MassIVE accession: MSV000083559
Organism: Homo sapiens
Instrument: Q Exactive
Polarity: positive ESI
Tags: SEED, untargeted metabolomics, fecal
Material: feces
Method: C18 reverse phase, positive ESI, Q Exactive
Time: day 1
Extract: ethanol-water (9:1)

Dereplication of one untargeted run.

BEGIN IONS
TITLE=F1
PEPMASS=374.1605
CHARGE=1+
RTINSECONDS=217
95.086 39
105.034 115 C7H5O+
118.050 63
147.044 999 C9H7O2+
148.048 95
149.060 975 C9H9O2+
150.063 92
163.076 32
191.071 437 C11H11O3+ (loss of C9H13NO3)
192.074 51
211.097 41 C11H15O4+ (loss of C9H9NO2)
END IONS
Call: C20H24NO6+; most likely C20H20O6 as [M+NH4]+. No structure assigned.

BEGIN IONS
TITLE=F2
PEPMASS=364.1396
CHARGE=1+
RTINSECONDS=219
105.034 502 C7H5O+
106.037 35
149.060 999 C9H9O2+
150.063 102
181.050 438 C9H9O4+ (loss of C9H13NO3)
182.053 45
END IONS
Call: C18H22NO7+; most likely C18H18O7 as [M+NH4]+. No structure assigned. Class: Benzene and substituted derivatives.

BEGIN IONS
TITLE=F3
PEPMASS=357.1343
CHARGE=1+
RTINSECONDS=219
57.070 40
83.086 45 C6H11+
85.029 55 C4H5O2+
95.086 53 C7H11+
97.101 34
105.034 227 C7H5O+
109.101 32
125.096 44 C8H13O+
147.044 158 C9H7O2+
149.060 999 C9H9O2+
150.063 92
191.071 687 C11H11O3+ (loss of C9H10O3)
192.074 77
END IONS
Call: C20H21O6+; most likely C20H20O6 as [M+H]+. No structure assigned.

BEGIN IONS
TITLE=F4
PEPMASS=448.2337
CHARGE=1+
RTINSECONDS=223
105.034 87 C7H5O+
133.065 30
145.065 120 C10H9O+
149.060 833 C9H9O2+
150.063 76
163.075 37
189.091 68 C12H13O2+
221.118 378 C13H17O3+
222.121 49
239.128 125 C13H19O4+
265.143 999 C15H21O4+ (loss of C9H13NO3)
266.147 160
343.154 83 C20H23O5+ (loss of C4H11NO2)
END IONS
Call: C24H34NO7+; most likely C24H30O7 as [M+NH4]+. No structure assigned.

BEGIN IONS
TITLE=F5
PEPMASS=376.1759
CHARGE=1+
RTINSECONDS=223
105.034 279 C7H5O+
121.029 411 C7H5O2+
122.032 31
149.060 73 C9H9O2+
163.076 755 C10H11O2+
164.079 83
179.070 999 C10H11O3+ (loss of C10H15NO3)
180.074 107
END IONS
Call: C20H26NO6+; most likely C20H22O6 as [M+NH4]+. No structure assigned.

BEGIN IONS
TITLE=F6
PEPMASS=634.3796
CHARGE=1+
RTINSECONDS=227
81.070 202 C6H9+
97.101 489 C7H13+
107.086 237 C8H11+
121.102 243 C9H13+
125.096 674 C8H13O+
139.112 280 C9H15O+
153.091 202 C9H13O2+
189.112 539 C9H17O4+
203.128 270 C10H19O4+
227.128 999 C12H19O4+
241.143 439 C13H21O4+
411.238 391 C22H35O7+
415.233 264 C21H35O8+
429.249 464 C22H37O8+
END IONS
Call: C31H56NO12+; most likely C31H52O12 as [M+NH4]+. No structure assigned.

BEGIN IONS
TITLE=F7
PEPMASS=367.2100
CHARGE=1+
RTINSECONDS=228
81.070 64 C6H9+
93.070 52 C7H9+
95.086 63 C7H11+
105.034 261 C7H5O+
113.060 293 C6H9O2+
121.101 47 C9H13+
125.096 56 C8H13O+
149.060 104 C9H9O2+
163.076 999 C10H11O2+
171.102 380 C9H15O3+ (loss of C9H17NaO3)
193.122 48 C12H17O2+ (loss of C6H15NaO4)
194.126 68
197.079 84 C8H14NaO4+ (loss of C10H18O2)
367.209 447 C18H32NaO6+ precursor
END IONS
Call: C18H32NaO6+; most likely C18H32O6 as [M+Na]+. No structure assigned.

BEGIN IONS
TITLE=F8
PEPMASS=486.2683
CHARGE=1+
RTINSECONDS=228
59.050 256 C3H7O+
105.034 223 C7H5O+
115.039 56 C5H7O3+
117.091 97 C6H13O2+
163.076 999 C10H11O2+
164.079 100
173.081 233 C8H13O4+
289.164 41 C14H25O6+ (loss of C10H15NO3)
END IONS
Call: C24H40NO9+; most likely C24H36O9 as [M+NH4]+. No structure assigned.

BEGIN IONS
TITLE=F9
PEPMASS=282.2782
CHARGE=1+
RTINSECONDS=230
55.055 152 C4H7+
57.070 172 C4H9+
67.055 129 C5H7+
69.070 316 C5H9+
71.086 128 C5H11+
81.070 265 C6H9+
83.086 330 C6H11+ (loss of C12H25NO)
93.070 105 C7H9+ (loss of C11H27NO)
95.086 261 C7H11+ (loss of C11H25NO)
97.101 255 C7H13+ (loss of C11H23NO)
109.101 151 C8H13+ (loss of C10H23NO)
252.269 150 C17H34N+ (loss of CH2O)
264.268 110 C18H34N+ (loss of H2O)
282.279 999 C18H36NO+ precursor
END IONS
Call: Ion formula C18H36NO+; adduct and structure open.

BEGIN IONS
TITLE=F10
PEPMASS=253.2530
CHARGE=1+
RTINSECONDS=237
57.070 737 C4H9+ (loss of C13H24O)
67.055 330 C5H7+ (loss of C12H26O)
69.070 370 C5H9+ (loss of C12H24O)
71.086 999 C5H11+ (loss of C12H22O)
81.070 772 C6H9+ (loss of C11H24O)
83.086 326 C6H11+ (loss of C11H22O)
85.101 330 C6H13+ (loss of C11H20O)
87.044 676
95.086 843 C7H11+ (loss of C10H22O)
99.081 339 C6H11O+ (loss of C11H22)
109.101 534 C8H13+ (loss of C9H20O)
123.117 337 C9H15+ (loss of C8H18O)
155.143 321 C10H19O+ (loss of C7H14)
253.253 401 C17H33O+ precursor
END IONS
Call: Ion formula C17H33O+; adduct and structure open.
Structure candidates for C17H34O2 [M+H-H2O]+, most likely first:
- 4-hydroxyheptadecan-6-one, CCCCCCCCCCCC(=O)CC(O)CCC: 16%
- FA 17:0, CCCCCCCCCCCCCCCCC(=O)O: 3%
- 1-hydroxyheptadecan-4-one, CCCCCCCCCCCCCC(=O)CCCO: 3%
- other: 78%

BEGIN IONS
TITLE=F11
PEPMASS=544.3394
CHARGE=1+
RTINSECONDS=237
59.050 79 C3H7O+
81.070 71 C6H9+
86.097 201 C5H12N+
89.060 130
93.070 69 C7H9+
95.086 75 C7H11+
104.107 853 C5H14NO+
105.034 157 C7H5O+
109.101 75 C8H13+
125.096 84 C8H13O+
147.044 103 C9H7O2+
149.060 273 C9H9O2+
184.074 999 C5H15NO4P+
544.343 86 C28H51NO7P+ precursor
END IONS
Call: LPC 20:4, C28H50NO7P, [M+H]+; lysophosphatidylcholine by its class-specific fragments.

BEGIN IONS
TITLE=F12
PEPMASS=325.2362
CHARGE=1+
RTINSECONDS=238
57.070 531 C4H9+
67.055 467 C5H7+
71.086 534 C5H11+
81.070 881 C6H9+
83.086 539 C6H11+
93.070 487 C7H9+
95.086 999 C7H11+
109.101 527 C8H13+
121.101 485 C9H13+
123.081 623 C8H11O+
125.096 698 C8H13O+
167.143 800 C11H19O+ (loss of C8H14O3)
279.232 730 C18H31O2+ (loss of CH2O2)
307.227 626 C19H31O3+ (loss of H2O)
END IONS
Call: C19H33O4+; most likely C19H32O4 as [M+H]+. No structure assigned.

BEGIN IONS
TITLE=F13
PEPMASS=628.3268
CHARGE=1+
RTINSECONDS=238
107.049 890 C7H7O+
133.065 623 C9H9O+
147.081 339 C10H11O+
187.112 999 C13H15O+
211.076 336 C14H11O2+
223.076 791 C15H11O2+
224.083 325 C15H12O2+•
225.091 260 C15H13O2+
239.071 378 C15H11O3+
279.138 547 C19H19O2+
305.153 470 C21H21O2+
400.165 246
575.280 663 C38H39O5+ (loss of 2 H2O + NH3)
576.283 311
END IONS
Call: C38H46NO7+; most likely C38H42O7 as [M+NH4]+. No structure assigned.
Structure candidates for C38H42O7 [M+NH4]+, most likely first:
- Oc1ccc(C=CC(C(O)CCCc2ccc(O)cc2)C2C(O)CC(CCc3ccc(O)cc3)OC2c2ccc(O)cc2)cc1: 11%
- other: 89%

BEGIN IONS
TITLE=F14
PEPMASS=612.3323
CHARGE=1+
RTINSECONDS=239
107.049 804 C7H7O+
123.044 793 C7H7O2+
133.065 503 C9H9O+
149.060 572 C9H9O2+
163.076 308 C10H11O2+
187.112 855 C13H15O+
211.076 396 C14H11O2+
263.143 474 C19H19O+
277.122 302 C19H17O2+
279.138 671 C19H19O2+
395.201 378 C28H27O2+
409.217 323 C29H29O2+
559.285 999 C38H39O4+ (loss of 2 H2O + NH3)
560.288 392
END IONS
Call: C38H46NO6+; most likely C38H42O6 as [M+NH4]+. No structure assigned.

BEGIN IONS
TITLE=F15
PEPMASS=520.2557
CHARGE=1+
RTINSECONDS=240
59.050 386 C3H7O+
105.034 250 C7H5O+
117.091 186 C6H13O2+
149.024 39
149.060 57 C9H9O2+
163.076 999 C10H11O2+
164.079 101
207.065 45 C11H11O4+
221.118 41 C13H17O3+
END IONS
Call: C27H38NO9+; most likely C27H34O9 as [M+NH4]+. No structure assigned. Class: Benzene and substituted derivatives.

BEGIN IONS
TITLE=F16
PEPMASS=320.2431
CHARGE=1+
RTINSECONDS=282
57.070 72 C4H9+
71.013 122 C3H3O2+
89.023 999 C3H5O3+
145.086 483 C7H13O3+ (loss of C9H21NO2)
146.089 38
201.149 38
END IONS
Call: Ion formula C16H34NO5+; adduct and structure open.

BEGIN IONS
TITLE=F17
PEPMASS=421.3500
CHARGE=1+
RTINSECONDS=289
57.070 293 C4H9+
71.086 298 C5H11+
85.101 185 C6H13+
89.060 999
90.063 37
133.086 500
151.097 38
177.112 74
195.123 81 C8H19O5+
239.149 166 C10H23O6+ (loss of C13H26)
377.327 32
END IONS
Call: C23H49O6+; most likely C23H48O6 as [M+H]+. No structure assigned. Class: Organooxygen compounds.
Structure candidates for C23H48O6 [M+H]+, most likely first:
- 2-[2-[2-[2-(2-tridecoxyethoxy)ethoxy]ethoxy]ethoxy]ethanol, CCCCCCCCCCCCCOCCOCCOCCOCCOCCO: 48%
- other: 52%

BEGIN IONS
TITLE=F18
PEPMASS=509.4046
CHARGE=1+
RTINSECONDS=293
57.070 299 C4H9+
59.050 48 C3H7O+
69.070 39
71.086 287 C5H11+
73.065 46 C4H9O+
83.086 38
85.101 206 C6H13+
87.044 68 C4H7O2+
89.060 999
103.039 85 C4H7O3+
133.086 509
177.112 119
255.232 233 C16H31O2+
283.175 66 C12H27O7+
END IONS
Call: C27H57O8+; most likely C27H56O8 as [M+H]+. No structure assigned. Class: Organooxygen compounds.
Structure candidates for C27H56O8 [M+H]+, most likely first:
- CCCCCCCCCCCCCOCCOCCOCCOCCOCCOCCOCCO: 30%
- CC(C)CCCCCCCCCCOCCOCCOCCOCCOCCOCCOCCO: 10%
- other: 60%

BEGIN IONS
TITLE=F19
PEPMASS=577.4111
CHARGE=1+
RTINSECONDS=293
81.070 164 C6H9+
95.086 39
107.049 40
149.060 35
157.102 31
177.055 41 C10H9O3+
397.347 999 C28H45O+ (loss of C6H12O6)
398.350 311
415.358 55 C28H47O2+ (loss of C6H10O5)
END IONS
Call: C34H57O7+; most likely C34H56O7 as [M+H]+. No structure assigned. Class: Steroids and steroid derivatives.
Structure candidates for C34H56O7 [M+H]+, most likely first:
- CC(C)C(C)CCC(C)C1CCC2C3C(=O)C=C4CC(OC5OC(CO)C(O)C(O)C5O)CCC4(C)C3CCC12C (in silico): 11%
- CC(C)C(C)CCC(C)C1CCC2C3CC=C4CC(OC5OC(CO)C(O)C(O)C5O)CCC4(C)C3C(=O)CC12C: 4%
- other: 85%

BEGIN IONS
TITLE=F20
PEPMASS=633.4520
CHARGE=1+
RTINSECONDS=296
57.070 235 C4H9+
71.086 169 C5H11+
73.029 160 C3H5O2+
85.101 117 C6H13+
87.044 114 C4H7O2+
89.060 552 C4H9O2+
95.086 33 C7H11+
121.065 87 C8H9O+
133.086 378 C6H13O3+
165.092 75 C10H13O2+
177.112 81 C8H17O4+
264.269 60
333.279 30 C22H37O2+
633.456 999 C32H66NaO10+ precursor
END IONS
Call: C32H66NaO10+; most likely C32H66O10 as [M+Na]+. No structure assigned. Class: Organooxygen compounds. Another ion of the same compound would help confirm this.

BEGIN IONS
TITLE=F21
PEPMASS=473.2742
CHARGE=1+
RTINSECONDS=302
57.070 411 C4H9+
113.024 431 C5H5O3+
139.003 999
157.014 768 C6H5O5+
185.008 748 C7H5O6+
203.019 534 C7H7O7+
213.003 858 C8H5O7+
231.014 170 C8H7O8+
361.158 212
417.220 180
427.321 482
428.324 222
437.342 385
455.355 148
END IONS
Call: C24H41O9+; most likely C24H40O9 as [M+H]+. No structure assigned. Class: Carboxylic acids and derivatives.
Structure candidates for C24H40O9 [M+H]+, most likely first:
- tetrabutyl oxolane-2,3,4,5-tetracarboxylate, CCCCOC(=O)C1OC(C(=O)OCCCC)C(C(=O)OCCCC)C1C(=O)OCCCC: 7%
- tetrakis(2-methylpropyl) oxolane-2,3,4,5-tetracarboxylate, CC(C)COC(=O)C1OC(C(=O)OCC(C)C)C(C(=O)OCC(C)C)C1C(=O)OCC(C)C: 3%
- other: 90%

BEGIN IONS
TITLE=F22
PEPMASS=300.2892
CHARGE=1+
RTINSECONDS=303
55.055 286 C4H7+
57.070 635 C4H9+
69.070 772 C5H9+
71.086 311 C5H11+
81.070 355 C6H9+
83.086 766 C6H11+
89.060 853
95.086 337 C7H11+
97.101 750 C7H13+
111.117 387 C8H15+ (loss of C10H23NO2)
133.086 452
282.279 294 C18H36NO+ (loss of H2O)
283.175 263
300.289 999 C18H38NO2+ precursor
END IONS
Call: Ion formula C18H38NO2+; adduct and structure open. Class: Fatty Acyls.

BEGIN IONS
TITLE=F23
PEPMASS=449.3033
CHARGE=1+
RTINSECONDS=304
57.071 103 C4H9+
71.086 109 C5H11+
81.070 46 C6H9+
85.101 64 C6H13+
87.044 58 C4H7O2+
89.060 121
95.086 63 C7H11+
101.060 42 C5H9O2+
103.039 34 C4H7O3+
109.101 40 C8H13+
133.086 74
413.342 38
431.354 61
449.303 999 C28H42NaO3+ precursor
END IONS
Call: C28H42NaO3+; most likely C28H42O3 as [M+Na]+. No structure assigned. Another ion of the same compound would help confirm this.

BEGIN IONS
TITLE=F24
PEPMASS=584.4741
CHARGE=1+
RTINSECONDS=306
57.070 280 C4H9+
59.050 147
69.070 49 C5H9+
71.086 305 C5H11+
73.065 74 C4H9O+
85.101 196 C6H13+
87.044 80 C4H7O2+
89.060 999 C4H9O2+
97.101 56 C7H13+
103.075 85
117.091 64 C6H13O2+
133.086 516 C6H13O3+
147.102 47
177.112 140 C8H17O4+
END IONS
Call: Level 3: related to the [M+NH4]+ ion of Polidocanol, CCCCCCCCCCCCOCCOCCOCCOCCOCCOCCOCCOCCOCCO, with -O (-15.9949 Da). So [M+NH4]+ of C30H62O9. Most simply one oxygen fewer (a deoxy form), position undetermined. Treat the relationship as a lead only.

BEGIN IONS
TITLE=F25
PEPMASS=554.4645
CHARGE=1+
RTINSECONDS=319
57.070 217 C4H9+
71.086 238 C5H11+
73.065 64 C4H9O+
83.086 43 C6H11+
85.101 173 C6H13+
87.044 48 C4H7O2+
89.060 999
90.063 41
97.101 56 C7H13+
117.091 50 C6H13O2+
133.086 535
177.112 154
327.201 82 C14H31O8+
537.437 49 C29H61O8+ (loss of NH3)
END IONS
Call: Level 3: related to the [M+NH4]+ ion of Polidocanol, CCCCCCCCCCCCOCCOCCOCCOCCOCCOCCOCCOCCOCCO, with -CH2O2 (-46.0055 Da). Formula C29H60O8, [M+NH4]+. The scaffold is a hypothesis.

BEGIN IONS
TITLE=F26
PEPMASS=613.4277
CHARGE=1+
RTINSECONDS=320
57.034 183 C3H5O+
57.070 223 C4H9+
59.050 823 C3H7O+
71.086 225 C5H11+
73.029 260 C3H5O2+
85.101 138 C6H13+
87.044 353 C4H7O2+
89.060 406
115.075 189 C6H11O2+
117.091 308 C6H13O2+
133.086 223
177.112 128
233.175 107 C12H25O4+
613.429 999 C32H62NaO9+ precursor
END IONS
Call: C32H62NaO9+; most likely C32H62O9 as [M+Na]+. No structure assigned. Class: Fatty Acyls. Another ion of the same compound would help confirm this.

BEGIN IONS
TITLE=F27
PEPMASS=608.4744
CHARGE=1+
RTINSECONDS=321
57.070 53 C4H9+
59.050 72 C3H7O+
69.070 57 C5H9+
71.086 39
83.086 36
85.101 35
87.044 32
89.060 162
95.086 38
97.101 38
133.086 84
278.285 36
309.278 999 C20H37O2+
310.282 207
END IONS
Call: C32H66NO9+; most likely C32H62O9 as [M+NH4]+. No structure assigned. Class: Fatty Acyls.
Structure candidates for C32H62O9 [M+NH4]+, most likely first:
- CCCCCCCCC=CCCCCCCCC(=O)OCCOCCOCCOCCOCCOCCOCCO (in silico): 17%
- other: 83%

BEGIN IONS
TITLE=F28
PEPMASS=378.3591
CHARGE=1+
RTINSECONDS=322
57.070 333 C4H9+
59.050 44 C3H7O+
71.086 329 C5H11+
73.029 114 C3H5O2+
73.065 70 C4H9O+
85.101 186 C6H13+
89.060 999
107.070 68 C4H11O3+
117.091 71 C6H13O2+
133.086 265
151.097 748 C6H15O4+
337.105 241
338.109 41
361.332 126 C21H45O4+ (loss of NH3)
END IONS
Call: C21H48NO4+; most likely C21H44O4 as [M+NH4]+. No structure assigned. Class: Organooxygen compounds.
Structure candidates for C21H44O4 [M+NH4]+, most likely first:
- 2-[2-(2-pentadecoxyethoxy)ethoxy]ethanol, CCCCCCCCCCCCCCCOCCOCCOCCO: 30%
- other: 70%

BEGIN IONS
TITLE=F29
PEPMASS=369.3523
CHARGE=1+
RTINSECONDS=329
69.070 268 C5H9+
71.086 219 C5H11+
81.070 522 C6H9+
83.086 205 C6H11+
95.086 482 C7H11+
97.101 243 C7H13+
107.086 250 C8H11+
109.101 436 C8H13+
135.117 388 C10H15+
147.117 702 C11H15+
149.133 264 C11H17+
161.133 691 C12H17+
175.148 237 C13H19+ (loss of C14H26)
369.352 999 C27H45+ precursor
END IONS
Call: Ion formula C27H45+; adduct and structure open. Class: Steroids and steroid derivatives.

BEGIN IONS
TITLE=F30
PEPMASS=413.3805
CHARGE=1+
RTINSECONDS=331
69.070 249 C5H9+
81.070 367 C6H9+
95.086 355 C7H11+
105.070 260 C8H9+
109.101 248 C8H13+
135.117 208 C10H15+
147.117 195 C11H15+
159.117 455 C12H15+
161.133 200 C12H17+
173.133 273 C13H17+
201.164 205 C15H21+
395.368 999 C29H47+ (loss of H2O)
396.372 321
413.381 703 C29H49O+ precursor
END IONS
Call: Ion formula C29H49O+; adduct and structure open. Class: Steroids and steroid derivatives.
Structure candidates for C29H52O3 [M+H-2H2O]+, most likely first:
- CCC(CCC(C)C1CCC2C3CC(O)C4(O)CC(O)CCC4(C)C3CCC12C)C(C)C: 6%
- CCC(CCC(C)C1CCC2C3C(O)CC4(O)CC(O)CCC4(C)C3CCC12C)C(C)C: 4%
- other: 90%

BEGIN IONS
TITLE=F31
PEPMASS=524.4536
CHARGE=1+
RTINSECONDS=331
57.034 94 C3H5O+
57.070 241 C4H9+
59.050 102 C3H7O+
71.086 275 C5H11+
73.065 46 C4H9O+
83.086 53 C6H11+
85.101 198 C6H13+
89.060 999
97.101 65 C7H13+
133.086 508
177.112 143
283.175 104 C12H27O7+
313.312 43
507.425 104 C28H59O7+ (loss of NH3)
END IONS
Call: C28H62NO7+; most likely C28H58O7 as [M+NH4]+. No structure assigned. Class: Organooxygen compounds.
Structure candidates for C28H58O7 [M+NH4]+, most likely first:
- CCCCCCCCCCCCCCCCOCCOCCOCCOCCOCCOCCO: 49%
- other: 51%

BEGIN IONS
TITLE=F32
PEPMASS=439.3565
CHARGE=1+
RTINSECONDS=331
57.070 518 C4H9+
71.086 391 C5H11+
87.044 728 C4H7O2+
89.060 999
95.086 532 C7H11+
109.101 394 C8H13+
119.085 529 C9H11+
121.101 548 C9H13+
133.086 706
133.101 282 C10H13+
235.169 457 C15H23O2+
239.149 390
421.348 406 C30H45O+ (loss of H2O)
439.355 840 C30H47O2+ precursor
END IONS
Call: Ion formula C30H47O2+; adduct and structure open.

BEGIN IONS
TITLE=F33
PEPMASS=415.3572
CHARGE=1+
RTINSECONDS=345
71.086 51 C5H11+
73.029 145 C3H5O2+
81.070 137 C6H9+
89.060 207
95.086 135 C7H11+
107.086 51 C8H11+
109.101 40 C8H13+
111.117 55 C8H15+
119.086 932 C9H11+
135.117 47 C10H15+
147.117 58 C11H15+
177.112 49
397.348 55 C28H45O+ (loss of H2O)
415.357 999 C28H47O2+ precursor
END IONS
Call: Ion formula C28H47O2+; adduct and structure open.
